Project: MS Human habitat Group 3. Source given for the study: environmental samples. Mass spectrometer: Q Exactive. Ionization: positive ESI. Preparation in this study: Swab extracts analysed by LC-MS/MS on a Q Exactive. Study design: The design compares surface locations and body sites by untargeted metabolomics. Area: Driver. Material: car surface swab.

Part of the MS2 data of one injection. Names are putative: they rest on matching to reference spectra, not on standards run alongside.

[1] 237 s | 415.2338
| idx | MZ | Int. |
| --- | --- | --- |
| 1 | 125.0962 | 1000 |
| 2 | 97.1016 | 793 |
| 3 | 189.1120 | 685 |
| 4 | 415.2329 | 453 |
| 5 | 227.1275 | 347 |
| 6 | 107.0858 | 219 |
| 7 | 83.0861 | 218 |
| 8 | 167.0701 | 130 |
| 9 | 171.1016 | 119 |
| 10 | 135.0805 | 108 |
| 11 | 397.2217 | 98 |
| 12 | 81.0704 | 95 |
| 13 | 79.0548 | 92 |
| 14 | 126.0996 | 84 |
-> Ion formula C21H35O8+; adduct and structure open.
Assigned peaks: 79.0548 = C6H7+; 81.0704 = C6H9+; 83.0861 = C6H11+; 97.1016 = C7H13+; 107.0858 = C8H11+; 125.0962 = C8H13O+; 135.0805 = C9H11O+; 167.0701 = C9H11O3+; 171.1016 = C9H15O3+; 189.1120 = C9H17O4+; 227.1275 = C12H19O4+; 397.2217 = C21H33O7+ loss of H2O; 415.2329 = precursor

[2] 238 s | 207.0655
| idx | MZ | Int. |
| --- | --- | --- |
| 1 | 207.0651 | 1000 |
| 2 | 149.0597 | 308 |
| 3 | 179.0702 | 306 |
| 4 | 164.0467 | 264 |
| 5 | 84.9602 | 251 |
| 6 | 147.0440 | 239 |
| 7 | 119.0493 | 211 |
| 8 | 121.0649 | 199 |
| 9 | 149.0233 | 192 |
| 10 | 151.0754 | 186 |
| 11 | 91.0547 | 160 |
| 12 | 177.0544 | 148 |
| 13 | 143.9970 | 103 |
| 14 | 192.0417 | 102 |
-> Ion formula probably C11H11O4+.
Assigned peaks: 91.0547 = C7H7+; 119.0493 = C8H7O+ loss of C3H4O3; 121.0649 = C8H9O+ loss of C3H2O3; 147.0440 = C9H7O2+ loss of C2H4O2; 149.0233 = C8H5O3+ loss of C3H6O; 149.0597 = C9H9O2+ loss of C2H2O2; 151.0754 = C9H11O2+ loss of C2O2; 164.0467 = C9H8O3+•; 177.0544 = C10H9O3+ loss of CH2O; 179.0702 = C10H11O3+ loss of CO; 192.0417 = C10H8O4+•; 207.0651 = precursor

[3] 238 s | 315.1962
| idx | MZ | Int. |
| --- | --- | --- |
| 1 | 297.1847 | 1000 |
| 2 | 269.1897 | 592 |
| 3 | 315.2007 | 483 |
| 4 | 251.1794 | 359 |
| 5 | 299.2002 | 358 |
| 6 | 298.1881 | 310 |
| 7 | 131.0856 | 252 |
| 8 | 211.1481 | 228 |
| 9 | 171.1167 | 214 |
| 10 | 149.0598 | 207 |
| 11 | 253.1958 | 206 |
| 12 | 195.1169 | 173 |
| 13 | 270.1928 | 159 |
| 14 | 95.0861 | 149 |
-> Ion formula C20H27O3+; adduct and structure open. Likely class: Prenol lipids.
Assigned peaks: 95.0861 = C7H11+; 131.0856 = C10H11+; 149.0598 = C9H9O2+; 171.1167 = C13H15+; 195.1169 = C15H15+; 211.1481 = C16H19+; 251.1794 = C19H23+ loss of CH2O2 + H2O; 253.1958 = C19H25+ loss of CH2O3; 269.1897 = C19H25O+ loss of CH2O2; 297.1847 = C20H25O2+ loss of H2O

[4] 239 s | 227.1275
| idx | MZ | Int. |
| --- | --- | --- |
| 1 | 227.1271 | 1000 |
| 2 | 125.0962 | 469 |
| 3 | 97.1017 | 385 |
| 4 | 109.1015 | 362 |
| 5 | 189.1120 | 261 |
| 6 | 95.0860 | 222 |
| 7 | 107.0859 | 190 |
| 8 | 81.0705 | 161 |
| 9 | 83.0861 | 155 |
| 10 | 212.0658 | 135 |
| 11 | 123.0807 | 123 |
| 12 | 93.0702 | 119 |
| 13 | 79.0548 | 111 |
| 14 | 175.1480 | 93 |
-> Ion formula C12H19O4+; adduct and structure open. May be an in-source fragment.
Assigned peaks: 79.0548 = C6H7+; 81.0705 = C6H9+; 83.0861 = C6H11+; 93.0702 = C7H9+; 95.0860 = C7H11+; 97.1017 = C7H13+; 107.0859 = C8H11+; 109.1015 = C8H13+; 123.0807 = C8H11O+; 125.0962 = C8H13O+; 189.1120 = C9H17O4+ loss of C3H2; 227.1271 = precursor

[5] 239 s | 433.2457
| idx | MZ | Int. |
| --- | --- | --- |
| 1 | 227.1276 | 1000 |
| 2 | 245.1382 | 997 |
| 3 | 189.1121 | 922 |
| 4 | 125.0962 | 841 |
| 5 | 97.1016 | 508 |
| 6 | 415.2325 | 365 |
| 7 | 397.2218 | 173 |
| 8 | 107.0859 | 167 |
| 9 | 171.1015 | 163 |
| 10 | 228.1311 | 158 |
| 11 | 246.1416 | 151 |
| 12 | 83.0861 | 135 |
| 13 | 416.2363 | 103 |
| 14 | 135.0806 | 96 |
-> Ion formula probably C21H37O9+.
Assigned peaks: 83.0861 = C6H11+; 97.1016 = C7H13+; 107.0859 = C8H11+; 125.0962 = C8H13O+; 135.0806 = C9H11O+; 171.1015 = C9H15O3+; 189.1121 = C9H17O4+; 227.1276 = C12H19O4+; 245.1382 = C12H21O5+; 397.2218 = C21H33O7+ loss of 2 H2O; 415.2325 = C21H35O8+ loss of H2O

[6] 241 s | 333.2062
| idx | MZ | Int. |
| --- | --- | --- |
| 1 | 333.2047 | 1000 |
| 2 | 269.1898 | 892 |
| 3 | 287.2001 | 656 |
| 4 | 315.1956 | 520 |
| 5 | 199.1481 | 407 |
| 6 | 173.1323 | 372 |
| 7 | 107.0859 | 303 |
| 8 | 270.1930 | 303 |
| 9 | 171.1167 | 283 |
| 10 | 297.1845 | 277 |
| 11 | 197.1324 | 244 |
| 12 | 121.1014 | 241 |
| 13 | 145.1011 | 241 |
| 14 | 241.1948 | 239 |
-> Ion formula C20H29O4+; adduct and structure open.
Assigned peaks: 107.0859 = C8H11+; 121.1014 = C9H13+; 145.1011 = C11H13+; 171.1167 = C13H15+; 173.1323 = C13H17+; 197.1324 = C15H17+; 199.1481 = C15H19+; 241.1948 = C18H25+ loss of C2H4O4; 269.1898 = C19H25O+ loss of CH2O2 + H2O; 287.2001 = C19H27O2+ loss of CH2O2; 297.1845 = C20H25O2+ loss of 2 H2O; 315.1956 = C20H27O3+ loss of H2O; 333.2047 = precursor

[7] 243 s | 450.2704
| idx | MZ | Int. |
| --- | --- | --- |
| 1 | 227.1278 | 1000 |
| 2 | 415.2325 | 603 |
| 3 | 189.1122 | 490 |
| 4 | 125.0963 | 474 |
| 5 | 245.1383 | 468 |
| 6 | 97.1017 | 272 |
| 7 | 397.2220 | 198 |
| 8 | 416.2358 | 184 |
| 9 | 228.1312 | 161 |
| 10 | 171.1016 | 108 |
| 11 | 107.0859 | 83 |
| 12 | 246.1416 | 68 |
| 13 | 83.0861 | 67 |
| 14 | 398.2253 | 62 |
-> Ion formula probably C21H40NO9+.
Assigned peaks: 83.0861 = C6H11+; 97.1017 = C7H13+; 107.0859 = C8H11+; 125.0963 = C8H13O+; 171.1016 = C9H15O3+; 189.1122 = C9H17O4+; 227.1278 = C12H19O4+; 245.1383 = C12H21O5+; 397.2220 = C21H33O7+ loss of 2 H2O + NH3; 415.2325 = C21H35O8+ loss of H2O + NH3

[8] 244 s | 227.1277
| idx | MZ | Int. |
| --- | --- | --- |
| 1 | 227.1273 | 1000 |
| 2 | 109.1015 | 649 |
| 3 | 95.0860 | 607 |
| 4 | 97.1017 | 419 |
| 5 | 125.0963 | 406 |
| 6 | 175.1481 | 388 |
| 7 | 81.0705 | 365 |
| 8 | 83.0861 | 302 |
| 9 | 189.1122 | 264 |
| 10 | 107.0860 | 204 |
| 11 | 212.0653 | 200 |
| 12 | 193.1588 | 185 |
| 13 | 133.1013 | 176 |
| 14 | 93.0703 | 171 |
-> Ion formula C12H19O4+; adduct and structure open. May be an in-source fragment.
Assigned peaks: 81.0705 = C6H9+; 83.0861 = C6H11+; 93.0703 = C7H9+; 95.0860 = C7H11+; 97.1017 = C7H13+; 107.0860 = C8H11+; 109.1015 = C8H13+; 125.0963 = C8H13O+; 189.1122 = C9H17O4+ loss of C3H2; 227.1273 = precursor

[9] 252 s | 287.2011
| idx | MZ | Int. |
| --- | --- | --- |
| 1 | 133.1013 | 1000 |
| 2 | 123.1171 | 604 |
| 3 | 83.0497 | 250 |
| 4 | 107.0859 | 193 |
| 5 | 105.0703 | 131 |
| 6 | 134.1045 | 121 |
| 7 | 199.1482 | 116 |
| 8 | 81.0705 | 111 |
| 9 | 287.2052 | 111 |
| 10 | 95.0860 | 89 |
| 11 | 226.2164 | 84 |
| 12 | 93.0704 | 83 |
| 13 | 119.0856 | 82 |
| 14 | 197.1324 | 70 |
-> Ion formula C19H27O2+; adduct and structure open.
Assigned peaks: 81.0705 = C6H9+; 83.0497 = C5H7O+; 93.0704 = C7H9+; 95.0860 = C7H11+; 105.0703 = C8H9+; 107.0859 = C8H11+; 119.0856 = C9H11+; 123.1171 = C9H15+; 197.1324 = C15H17+ loss of C4H10O2; 199.1482 = C15H19+ loss of C4H8O2

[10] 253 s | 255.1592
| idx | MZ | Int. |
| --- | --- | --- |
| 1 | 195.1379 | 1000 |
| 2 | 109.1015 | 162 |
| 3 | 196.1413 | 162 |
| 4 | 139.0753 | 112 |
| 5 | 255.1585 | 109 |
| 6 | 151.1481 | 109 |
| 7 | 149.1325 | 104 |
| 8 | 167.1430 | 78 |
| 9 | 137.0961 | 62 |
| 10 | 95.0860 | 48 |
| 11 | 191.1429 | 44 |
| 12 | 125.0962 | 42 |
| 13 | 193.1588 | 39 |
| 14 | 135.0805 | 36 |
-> Ion formula C14H23O4+; adduct and structure open.
Assigned peaks: 95.0860 = C7H11+; 109.1015 = C8H13+; 125.0962 = C8H13O+; 137.0961 = C9H13O+; 139.0753 = C8H11O2+; 149.1325 = C11H17+; 151.1481 = C11H19+; 167.1430 = C11H19O+ loss of C3H4O3; 191.1429 = C13H19O+ loss of CH2O2 + H2O; 195.1379 = C12H19O2+ loss of C2H4O2; 255.1585 = precursor

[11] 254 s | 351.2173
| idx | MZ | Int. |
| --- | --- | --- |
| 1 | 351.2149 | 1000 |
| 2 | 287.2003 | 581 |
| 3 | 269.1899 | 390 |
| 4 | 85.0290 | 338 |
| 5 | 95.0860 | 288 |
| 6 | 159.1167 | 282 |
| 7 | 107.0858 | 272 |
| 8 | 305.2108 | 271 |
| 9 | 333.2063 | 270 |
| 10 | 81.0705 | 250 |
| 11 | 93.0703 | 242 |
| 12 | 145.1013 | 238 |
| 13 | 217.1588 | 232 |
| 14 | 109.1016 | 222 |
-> Ion formula C20H31O5+; adduct and structure open.
Assigned peaks: 81.0705 = C6H9+; 85.0290 = C4H5O2+; 93.0703 = C7H9+; 95.0860 = C7H11+; 107.0858 = C8H11+; 109.1016 = C8H13+; 145.1013 = C11H13+; 159.1167 = C12H15+; 217.1588 = C15H21O+; 269.1899 = C19H25O+ loss of CH6O4; 287.2003 = C19H27O2+ loss of CH2O2 + H2O; 305.2108 = C19H29O3+ loss of CH2O2; 333.2063 = C20H29O4+ loss of H2O; 351.2149 = precursor

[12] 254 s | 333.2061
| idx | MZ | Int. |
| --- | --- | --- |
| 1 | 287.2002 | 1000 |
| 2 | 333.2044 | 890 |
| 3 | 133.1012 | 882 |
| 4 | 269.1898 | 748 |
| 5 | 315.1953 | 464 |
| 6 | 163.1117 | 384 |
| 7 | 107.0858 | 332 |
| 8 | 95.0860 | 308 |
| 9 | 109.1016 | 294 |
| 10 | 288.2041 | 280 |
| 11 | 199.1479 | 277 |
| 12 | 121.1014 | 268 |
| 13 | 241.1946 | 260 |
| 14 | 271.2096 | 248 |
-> Level 3: related to the [M+H-H2O]+ ion of a known compound, CC1(C(=O)O)CCCC2(C)C1CCC13CC(CCC21)C1(CO)OC31, with +O (+15.9949 Da). 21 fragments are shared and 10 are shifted. That gives C20H29O4+. The link is tentative. May be an in-source fragment of 11.
Assigned peaks: 95.0860 = C7H11+; 107.0858 = C8H11+; 109.1016 = C8H13+; 121.1014 = C9H13+; 163.1117 = C11H15O+; 199.1479 = C15H19+; 241.1946 = C18H25+ loss of C2H4O4; 269.1898 = C19H25O+ loss of CH2O2 + H2O; 287.2002 = C19H27O2+ loss of CH2O2; 315.1953 = C20H27O3+ loss of H2O; 333.2044 = precursor

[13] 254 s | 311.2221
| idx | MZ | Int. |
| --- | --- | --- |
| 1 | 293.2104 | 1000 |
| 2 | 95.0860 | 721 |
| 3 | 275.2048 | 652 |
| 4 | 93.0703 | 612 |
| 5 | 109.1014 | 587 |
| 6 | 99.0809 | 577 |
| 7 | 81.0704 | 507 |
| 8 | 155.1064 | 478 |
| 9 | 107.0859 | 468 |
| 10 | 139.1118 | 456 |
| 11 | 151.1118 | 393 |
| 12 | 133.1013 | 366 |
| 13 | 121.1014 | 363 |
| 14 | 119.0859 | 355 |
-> Ion formula C18H31O4+; adduct and structure open.
Assigned peaks: 81.0704 = C6H9+; 93.0703 = C7H9+; 95.0860 = C7H11+; 99.0809 = C6H11O+; 107.0859 = C8H11+; 109.1014 = C8H13+; 119.0859 = C9H11+; 121.1014 = C9H13+; 139.1118 = C9H15O+; 151.1118 = C10H15O+; 155.1064 = C9H15O2+; 293.2104 = C18H29O3+ loss of H2O

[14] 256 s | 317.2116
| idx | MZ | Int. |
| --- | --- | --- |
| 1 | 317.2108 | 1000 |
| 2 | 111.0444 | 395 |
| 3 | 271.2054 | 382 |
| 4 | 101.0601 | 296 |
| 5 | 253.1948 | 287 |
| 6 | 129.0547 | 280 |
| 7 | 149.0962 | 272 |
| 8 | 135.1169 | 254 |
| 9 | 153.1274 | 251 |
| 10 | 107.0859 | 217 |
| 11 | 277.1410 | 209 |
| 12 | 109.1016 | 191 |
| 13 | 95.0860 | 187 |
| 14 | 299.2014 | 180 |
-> Ion formula C20H29O3+; adduct and structure open.
Assigned peaks: 95.0860 = C7H11+; 101.0601 = C5H9O2+; 107.0859 = C8H11+; 109.1016 = C8H13+; 111.0444 = C6H7O2+; 129.0547 = C6H9O3+; 135.1169 = C10H15+; 149.0962 = C10H13O+; 153.1274 = C10H17O+; 253.1948 = C19H25+ loss of CH2O2 + H2O; 271.2054 = C19H27O+ loss of CH2O2; 299.2014 = C20H27O2+ loss of H2O; 317.2108 = precursor

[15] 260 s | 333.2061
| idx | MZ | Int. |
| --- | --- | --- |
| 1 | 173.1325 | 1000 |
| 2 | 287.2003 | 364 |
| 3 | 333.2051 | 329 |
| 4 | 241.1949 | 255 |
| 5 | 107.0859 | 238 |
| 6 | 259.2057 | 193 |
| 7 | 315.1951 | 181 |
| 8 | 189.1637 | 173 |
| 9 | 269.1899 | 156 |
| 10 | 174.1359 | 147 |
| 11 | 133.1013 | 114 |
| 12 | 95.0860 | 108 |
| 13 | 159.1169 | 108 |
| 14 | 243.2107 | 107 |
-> Ion formula C20H29O4+; adduct and structure open. Likely class: Prenol lipids.
Assigned peaks: 95.0860 = C7H11+; 107.0859 = C8H11+; 159.1169 = C12H15+; 173.1325 = C13H17+; 189.1637 = C14H21+; 241.1949 = C18H25+ loss of C2H4O4; 243.2107 = C18H27+ loss of C2H2O4; 259.2057 = C18H27O+ loss of C2H2O3; 269.1899 = C19H25O+ loss of CH2O2 + H2O; 287.2003 = C19H27O2+ loss of CH2O2; 315.1951 = C20H27O3+ loss of H2O; 333.2051 = precursor

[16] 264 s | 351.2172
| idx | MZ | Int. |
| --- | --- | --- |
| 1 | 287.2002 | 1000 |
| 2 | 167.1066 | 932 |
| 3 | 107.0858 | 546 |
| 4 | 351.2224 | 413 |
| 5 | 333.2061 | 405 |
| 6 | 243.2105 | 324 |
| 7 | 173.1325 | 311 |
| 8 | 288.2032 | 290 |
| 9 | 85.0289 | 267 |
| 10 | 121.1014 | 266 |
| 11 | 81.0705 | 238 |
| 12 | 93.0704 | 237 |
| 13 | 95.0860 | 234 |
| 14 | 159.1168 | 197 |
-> Ion formula C20H31O5+; adduct and structure open.
Assigned peaks: 81.0705 = C6H9+; 85.0289 = C4H5O2+; 93.0704 = C7H9+; 95.0860 = C7H11+; 107.0858 = C8H11+; 121.1014 = C9H13+; 159.1168 = C12H15+; 167.1066 = C10H15O2+; 173.1325 = C13H17+; 243.2105 = C18H27+; 287.2002 = C19H27O2+ loss of CH2O2 + H2O; 333.2061 = C20H29O4+ loss of H2O

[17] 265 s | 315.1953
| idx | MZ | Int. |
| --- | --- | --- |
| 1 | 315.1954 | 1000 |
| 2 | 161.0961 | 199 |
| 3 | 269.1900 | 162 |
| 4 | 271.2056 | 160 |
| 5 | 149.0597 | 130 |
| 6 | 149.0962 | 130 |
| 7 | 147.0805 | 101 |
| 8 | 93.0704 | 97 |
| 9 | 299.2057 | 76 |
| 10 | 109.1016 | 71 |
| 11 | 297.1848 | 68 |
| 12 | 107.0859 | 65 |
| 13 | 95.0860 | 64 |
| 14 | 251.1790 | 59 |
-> Ion formula C20H27O3+; adduct and structure open. Likely class: Prenol lipids.
Assigned peaks: 93.0704 = C7H9+; 95.0860 = C7H11+; 107.0859 = C8H11+; 109.1016 = C8H13+; 147.0805 = C10H11O+; 149.0597 = C9H9O2+; 149.0962 = C10H13O+; 161.0961 = C11H13O+; 251.1790 = C19H23+ loss of CH2O2 + H2O; 269.1900 = C19H25O+ loss of CH2O2; 271.2056 = C19H27O+ loss of CO2; 297.1848 = C20H25O2+ loss of H2O; 315.1954 = precursor

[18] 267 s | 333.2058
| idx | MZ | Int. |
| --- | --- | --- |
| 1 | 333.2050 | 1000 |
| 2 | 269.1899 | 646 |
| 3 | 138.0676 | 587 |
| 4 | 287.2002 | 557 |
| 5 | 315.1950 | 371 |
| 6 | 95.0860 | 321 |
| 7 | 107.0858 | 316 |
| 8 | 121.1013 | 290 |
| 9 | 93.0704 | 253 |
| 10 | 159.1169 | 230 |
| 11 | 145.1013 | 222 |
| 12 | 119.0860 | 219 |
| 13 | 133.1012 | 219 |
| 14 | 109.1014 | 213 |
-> Ion formula C20H29O4+; adduct and structure open.
Assigned peaks: 93.0704 = C7H9+; 95.0860 = C7H11+; 107.0858 = C8H11+; 109.1014 = C8H13+; 119.0860 = C9H11+; 121.1013 = C9H13+; 138.0676 = C8H10O2+•; 145.1013 = C11H13+; 159.1169 = C12H15+; 269.1899 = C19H25O+ loss of CH2O2 + H2O; 287.2002 = C19H27O2+ loss of CH2O2; 315.1950 = C20H27O3+ loss of H2O; 333.2050 = precursor

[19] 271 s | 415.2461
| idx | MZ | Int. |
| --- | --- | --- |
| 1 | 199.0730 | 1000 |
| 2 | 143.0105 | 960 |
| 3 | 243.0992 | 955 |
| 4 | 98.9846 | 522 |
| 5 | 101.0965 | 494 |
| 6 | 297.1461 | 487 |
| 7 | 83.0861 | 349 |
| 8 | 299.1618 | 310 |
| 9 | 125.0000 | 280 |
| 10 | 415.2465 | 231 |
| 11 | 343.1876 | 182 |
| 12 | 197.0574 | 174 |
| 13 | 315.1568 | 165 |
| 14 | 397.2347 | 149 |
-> C18H39O8P, [M+H]+: CCCCOCCOP(=O)(OCCOCCCC)OCCOCCC(C)O or an isomer (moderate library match).
Assigned peaks: 83.0861 = C6H11+; 98.9846 = H4O4P+; 101.0965 = C6H13O+; 125.0000 = C2H6O4P+; 143.0105 = C2H8O5P+; 197.0574 = C6H14O5P+; 199.0730 = C6H16O5P+; 243.0992 = C8H20O6P+; 297.1461 = C12H26O6P+; 299.1618 = C12H28O6P+; 315.1568 = C12H28O7P+; 343.1876 = C14H32O7P+ loss of C4H8O; 397.2347 = C18H38O7P+ loss of H2O; 415.2465 = precursor

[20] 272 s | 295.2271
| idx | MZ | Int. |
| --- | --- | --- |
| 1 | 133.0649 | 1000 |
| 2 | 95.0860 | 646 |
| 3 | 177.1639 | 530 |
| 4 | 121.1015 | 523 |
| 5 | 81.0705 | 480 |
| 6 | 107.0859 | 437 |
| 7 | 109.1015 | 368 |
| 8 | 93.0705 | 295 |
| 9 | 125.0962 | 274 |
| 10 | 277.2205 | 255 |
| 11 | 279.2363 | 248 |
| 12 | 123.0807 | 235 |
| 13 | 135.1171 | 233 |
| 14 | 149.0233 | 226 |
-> Likely formula C18H30O3 ([M+H]+, ion C18H31O3+).
Assigned peaks: 81.0705 = C6H9+; 93.0705 = C7H9+; 95.0860 = C7H11+; 107.0859 = C8H11+; 109.1015 = C8H13+; 121.1015 = C9H13+; 123.0807 = C8H11O+; 125.0962 = C8H13O+; 133.0649 = C9H9O+; 135.1171 = C10H15+; 177.1639 = C13H21+

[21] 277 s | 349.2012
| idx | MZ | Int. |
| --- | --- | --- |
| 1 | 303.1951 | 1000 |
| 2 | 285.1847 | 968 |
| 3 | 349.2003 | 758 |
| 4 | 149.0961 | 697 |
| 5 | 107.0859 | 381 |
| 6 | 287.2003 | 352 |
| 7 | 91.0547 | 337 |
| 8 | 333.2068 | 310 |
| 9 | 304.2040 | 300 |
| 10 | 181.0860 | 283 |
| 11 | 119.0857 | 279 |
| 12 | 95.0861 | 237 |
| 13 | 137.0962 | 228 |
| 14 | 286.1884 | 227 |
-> Likely formula C20H28O5 ([M+H]+, ion C20H29O5+).
Assigned peaks: 91.0547 = C7H7+; 95.0861 = C7H11+; 107.0859 = C8H11+; 119.0857 = C9H11+; 137.0962 = C9H13O+; 149.0961 = C10H13O+; 181.0860 = C10H13O3+; 285.1847 = C19H25O2+ loss of CH2O2 + H2O; 287.2003 = C19H27O2+ loss of CH2O3; 303.1951 = C19H27O3+ loss of CH2O2; 304.2040 = C19H28O3+•; 349.2003 = precursor
Ranked candidates for C20H28O5 [M+H]+: Gibberellin A53, C=C1CC23CC1(O)CCC2C1(C)CCCC(C)(C(=O)O)C1C3C(=O)O (8%); Gibberellin A14, C=C1CC23CC1CCC2C1(C)CCC(O)C(C)(C(=O)O)C1C3C(=O)O (4%); none of these (88%)

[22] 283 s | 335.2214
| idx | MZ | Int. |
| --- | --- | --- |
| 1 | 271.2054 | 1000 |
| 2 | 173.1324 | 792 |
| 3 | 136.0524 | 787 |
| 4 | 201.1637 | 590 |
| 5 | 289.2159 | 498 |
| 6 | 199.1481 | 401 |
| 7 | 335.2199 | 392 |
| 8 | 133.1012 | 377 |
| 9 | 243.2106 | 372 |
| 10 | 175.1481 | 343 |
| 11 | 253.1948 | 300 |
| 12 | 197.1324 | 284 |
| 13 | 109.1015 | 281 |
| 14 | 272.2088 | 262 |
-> Ion formula C20H31O4+; adduct and structure open.
Assigned peaks: 109.1015 = C8H13+; 136.0524 = C8H8O2+•; 173.1324 = C13H17+; 175.1481 = C13H19+; 199.1481 = C15H19+; 201.1637 = C15H21+; 243.2106 = C18H27+ loss of C2H4O4; 253.1948 = C19H25+ loss of CH6O4; 271.2054 = C19H27O+ loss of CH2O2 + H2O; 289.2159 = C19H29O2+ loss of CH2O2; 335.2199 = precursor

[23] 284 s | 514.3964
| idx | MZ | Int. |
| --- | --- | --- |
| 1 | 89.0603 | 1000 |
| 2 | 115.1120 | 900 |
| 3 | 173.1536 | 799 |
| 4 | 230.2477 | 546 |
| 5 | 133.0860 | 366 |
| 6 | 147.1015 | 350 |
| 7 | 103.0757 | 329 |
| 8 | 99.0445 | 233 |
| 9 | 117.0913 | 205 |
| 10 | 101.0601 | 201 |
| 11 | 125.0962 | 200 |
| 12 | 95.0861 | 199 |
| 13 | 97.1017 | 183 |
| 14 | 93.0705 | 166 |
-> Ion formula C25H56NO9+; adduct and structure open. Likely class: Organooxygen compounds.
Assigned peaks: 89.0603 = C4H9O2+; 93.0705 = C7H9+; 95.0861 = C7H11+; 97.1017 = C7H13+; 99.0445 = C5H7O2+; 101.0601 = C5H9O2+; 103.0757 = C5H11O2+; 115.1120 = C7H15O+; 117.0913 = C6H13O2+; 125.0962 = C8H13O+; 147.1015 = C7H15O3+; 173.1536 = C10H21O2+; 230.2477 = C14H32NO+

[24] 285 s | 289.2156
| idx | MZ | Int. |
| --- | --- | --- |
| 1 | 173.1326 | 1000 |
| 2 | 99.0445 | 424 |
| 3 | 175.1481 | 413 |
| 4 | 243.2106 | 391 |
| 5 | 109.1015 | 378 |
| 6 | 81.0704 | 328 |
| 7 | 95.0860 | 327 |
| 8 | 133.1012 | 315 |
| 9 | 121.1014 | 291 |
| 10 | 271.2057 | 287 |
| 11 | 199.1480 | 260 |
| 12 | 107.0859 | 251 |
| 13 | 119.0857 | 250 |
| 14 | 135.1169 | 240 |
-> Ion formula C19H29O2+; adduct and structure open. Possibly an in-source product of 22.
Assigned peaks: 81.0704 = C6H9+; 95.0860 = C7H11+; 99.0445 = C5H7O2+; 107.0859 = C8H11+; 109.1015 = C8H13+; 119.0857 = C9H11+; 121.1014 = C9H13+; 135.1169 = C10H15+; 173.1326 = C13H17+; 175.1481 = C13H19+; 199.1480 = C15H19+ loss of C4H10O2; 243.2106 = C18H27+ loss of CH2O2; 271.2057 = C19H27O+ loss of H2O

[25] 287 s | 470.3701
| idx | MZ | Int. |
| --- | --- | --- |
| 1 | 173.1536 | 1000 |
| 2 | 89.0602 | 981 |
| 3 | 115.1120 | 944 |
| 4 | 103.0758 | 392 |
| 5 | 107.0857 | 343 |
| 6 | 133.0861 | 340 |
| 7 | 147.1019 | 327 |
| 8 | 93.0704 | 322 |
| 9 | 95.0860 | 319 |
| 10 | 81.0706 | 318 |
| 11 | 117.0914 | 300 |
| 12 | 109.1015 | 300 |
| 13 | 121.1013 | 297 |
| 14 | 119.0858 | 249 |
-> Likely formula C23H48O8 ([M+NH4]+, ion C23H52NO8+). Likely class: Organooxygen compounds.
Assigned peaks: 81.0706 = C6H9+; 89.0602 = C4H9O2+; 93.0704 = C7H9+; 95.0860 = C7H11+; 103.0758 = C5H11O2+; 107.0857 = C8H11+; 109.1015 = C8H13+; 115.1120 = C7H15O+; 117.0914 = C6H13O2+; 119.0858 = C9H11+; 121.1013 = C9H13+; 147.1019 = C7H15O3+; 173.1536 = C10H21O2+

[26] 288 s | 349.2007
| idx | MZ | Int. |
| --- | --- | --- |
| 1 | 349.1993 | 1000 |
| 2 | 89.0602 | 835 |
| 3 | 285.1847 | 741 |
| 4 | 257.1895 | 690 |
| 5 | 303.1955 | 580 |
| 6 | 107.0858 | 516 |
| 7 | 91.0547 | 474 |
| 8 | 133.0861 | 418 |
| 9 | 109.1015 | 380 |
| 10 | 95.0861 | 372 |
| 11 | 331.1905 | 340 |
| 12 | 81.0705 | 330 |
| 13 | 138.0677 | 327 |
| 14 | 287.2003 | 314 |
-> Ion formula C20H29O5+; adduct and structure open.
Assigned peaks: 81.0705 = C6H9+; 91.0547 = C7H7+; 95.0861 = C7H11+; 107.0858 = C8H11+; 109.1015 = C8H13+; 138.0677 = C8H10O2+•; 257.1895 = C18H25O+ loss of C2H4O4; 285.1847 = C19H25O2+ loss of CH2O2 + H2O; 287.2003 = C19H27O2+ loss of CH2O3; 303.1955 = C19H27O3+ loss of CH2O2; 331.1905 = C20H27O4+ loss of H2O; 349.1993 = precursor

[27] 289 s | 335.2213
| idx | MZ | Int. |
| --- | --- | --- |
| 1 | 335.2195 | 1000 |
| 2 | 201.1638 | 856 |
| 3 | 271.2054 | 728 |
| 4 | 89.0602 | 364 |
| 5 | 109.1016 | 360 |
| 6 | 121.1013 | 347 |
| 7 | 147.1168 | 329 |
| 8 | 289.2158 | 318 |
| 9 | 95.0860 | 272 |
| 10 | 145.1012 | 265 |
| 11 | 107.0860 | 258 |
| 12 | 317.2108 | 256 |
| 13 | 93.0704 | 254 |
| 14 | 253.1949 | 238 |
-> [M+H]+ of C20H30O4; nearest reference C=CC1(C)CC(O)C2(CCC3C(C)(C(=O)O)CCCC3(C)C2=O)C1, or a close isomer. Compound class: Organic oxygen compounds > Organooxygen compounds.
Assigned peaks: 107.0860 = C8H11+; 109.1016 = C8H13+; 121.1013 = C9H13+; 145.1012 = C11H13+; 147.1168 = C11H15+; 201.1638 = C15H21+; 253.1949 = C19H25+ loss of CH6O4; 271.2054 = C19H27O+ loss of CH2O2 + H2O; 289.2158 = C19H29O2+ loss of CH2O2; 317.2108 = C20H29O3+ loss of H2O; 335.2195 = precursor

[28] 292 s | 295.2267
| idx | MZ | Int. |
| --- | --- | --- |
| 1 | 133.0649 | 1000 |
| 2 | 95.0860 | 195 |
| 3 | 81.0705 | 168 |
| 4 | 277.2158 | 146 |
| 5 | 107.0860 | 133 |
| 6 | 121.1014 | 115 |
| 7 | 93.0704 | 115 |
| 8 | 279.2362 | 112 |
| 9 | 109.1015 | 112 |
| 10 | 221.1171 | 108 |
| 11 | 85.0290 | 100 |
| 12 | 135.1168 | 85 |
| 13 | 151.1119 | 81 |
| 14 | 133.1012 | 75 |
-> Ion formula C18H31O3+; adduct and structure open.
Assigned peaks: 81.0705 = C6H9+; 85.0290 = C4H5O2+; 93.0704 = C7H9+; 95.0860 = C7H11+; 107.0860 = C8H11+; 109.1015 = C8H13+; 121.1014 = C9H13+; 133.0649 = C9H9O+; 135.1168 = C10H15+; 151.1119 = C10H15O+; 277.2158 = C18H29O2+ loss of H2O

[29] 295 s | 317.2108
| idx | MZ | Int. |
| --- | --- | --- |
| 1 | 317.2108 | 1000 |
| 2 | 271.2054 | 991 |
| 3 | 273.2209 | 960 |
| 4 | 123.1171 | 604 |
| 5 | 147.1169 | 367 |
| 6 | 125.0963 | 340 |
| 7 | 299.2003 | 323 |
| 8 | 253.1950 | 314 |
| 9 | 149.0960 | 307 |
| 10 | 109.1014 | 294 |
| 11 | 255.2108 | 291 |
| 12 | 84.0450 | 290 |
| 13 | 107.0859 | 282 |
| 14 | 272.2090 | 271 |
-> Ion formula C20H29O3+; adduct and structure open.
Assigned peaks: 107.0859 = C8H11+; 109.1014 = C8H13+; 123.1171 = C9H15+; 125.0963 = C8H13O+; 147.1169 = C11H15+; 149.0960 = C10H13O+; 253.1950 = C19H25+ loss of CH2O2 + H2O; 255.2108 = C19H27+ loss of CH2O3; 271.2054 = C19H27O+ loss of CH2O2; 273.2209 = C19H29O+ loss of CO2; 299.2003 = C20H27O2+ loss of H2O; 317.2108 = precursor

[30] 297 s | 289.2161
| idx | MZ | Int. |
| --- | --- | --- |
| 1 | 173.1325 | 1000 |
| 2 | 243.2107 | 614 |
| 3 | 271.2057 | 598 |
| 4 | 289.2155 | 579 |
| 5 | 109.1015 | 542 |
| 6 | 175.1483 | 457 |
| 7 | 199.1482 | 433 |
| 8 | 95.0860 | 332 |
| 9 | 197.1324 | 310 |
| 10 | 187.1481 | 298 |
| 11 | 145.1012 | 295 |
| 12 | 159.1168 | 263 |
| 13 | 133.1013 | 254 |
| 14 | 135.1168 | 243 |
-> Ion formula C19H29O2+; adduct and structure open.
Assigned peaks: 95.0860 = C7H11+; 109.1015 = C8H13+; 135.1168 = C10H15+; 145.1012 = C11H13+; 159.1168 = C12H15+; 173.1325 = C13H17+; 175.1483 = C13H19+; 187.1481 = C14H19+; 199.1482 = C15H19+ loss of C4H10O2; 243.2107 = C18H27+ loss of CH2O2; 271.2057 = C19H27O+ loss of H2O; 289.2155 = precursor

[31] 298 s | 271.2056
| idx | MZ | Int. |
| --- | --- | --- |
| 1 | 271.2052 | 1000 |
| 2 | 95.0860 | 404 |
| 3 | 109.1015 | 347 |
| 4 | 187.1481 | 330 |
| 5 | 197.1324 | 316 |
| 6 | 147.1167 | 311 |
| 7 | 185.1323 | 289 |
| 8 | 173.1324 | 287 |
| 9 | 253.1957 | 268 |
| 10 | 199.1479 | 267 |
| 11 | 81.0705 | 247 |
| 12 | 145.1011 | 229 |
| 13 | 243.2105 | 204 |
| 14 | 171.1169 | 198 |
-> Ion formula C19H27O+; adduct and structure open.
Assigned peaks: 81.0705 = C6H9+; 95.0860 = C7H11+; 109.1015 = C8H13+; 145.1011 = C11H13+; 147.1167 = C11H15+; 171.1169 = C13H15+; 173.1324 = C13H17+ loss of C6H10O; 185.1323 = C14H17+ loss of C5H10O; 187.1481 = C14H19+ loss of C5H8O; 197.1324 = C15H17+ loss of C4H10O; 199.1479 = C15H19+ loss of C4H8O; 243.2105 = C18H27+ loss of CO; 253.1957 = C19H25+ loss of H2O; 271.2052 = precursor

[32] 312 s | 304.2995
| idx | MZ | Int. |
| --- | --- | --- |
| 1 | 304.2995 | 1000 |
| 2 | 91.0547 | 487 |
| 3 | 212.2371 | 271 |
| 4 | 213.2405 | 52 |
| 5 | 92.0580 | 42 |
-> [M]+ of C21H38N: Benzododecinium, CCCCCCCCCCCC[N+](C)(C)Cc1ccccc1, or an isomer much like it. Likely class: Benzene and substituted derivatives.
Assigned peaks: 91.0547 = C7H7+; 212.2371 = C14H30N+ loss of C7H8; 304.2995 = precursor
Ranked candidates for C21H38N [M]+: Benzododecinium, CCCCCCCCCCCC[N+](C)(C)Cc1ccccc1 (97%); none of these (3%)

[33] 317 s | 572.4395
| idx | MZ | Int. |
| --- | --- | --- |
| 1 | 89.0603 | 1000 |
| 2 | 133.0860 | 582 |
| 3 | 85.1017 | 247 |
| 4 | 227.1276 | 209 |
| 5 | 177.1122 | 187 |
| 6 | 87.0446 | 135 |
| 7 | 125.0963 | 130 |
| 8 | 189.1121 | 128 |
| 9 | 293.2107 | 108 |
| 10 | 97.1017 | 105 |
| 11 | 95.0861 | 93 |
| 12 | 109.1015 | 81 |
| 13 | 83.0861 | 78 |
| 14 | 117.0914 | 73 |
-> Likely formula C28H58O10 ([M+NH4]+, ion C28H62NO10+). Likely class: Organooxygen compounds.
Assigned peaks: 83.0861 = C6H11+; 85.1017 = C6H13+; 87.0446 = C4H7O2+; 89.0603 = C4H9O2+; 95.0861 = C7H11+; 97.1017 = C7H13+; 109.1015 = C8H13+; 117.0914 = C6H13O2+; 125.0963 = C8H13O+; 177.1122 = C8H17O4+; 189.1121 = C9H17O4+; 227.1276 = C12H19O4+; 293.2107 = C18H29O3+
Ranked candidates for C28H58O10 [M+NH4]+: CCCCCCCCCCOCCOCCOCCOCCOCCOCCOCCOCCOCCO (46%); CC(C)CCCCCCCOCCOCCOCCOCCOCCOCCOCCOCCOCCO (5%); none of these (49%)
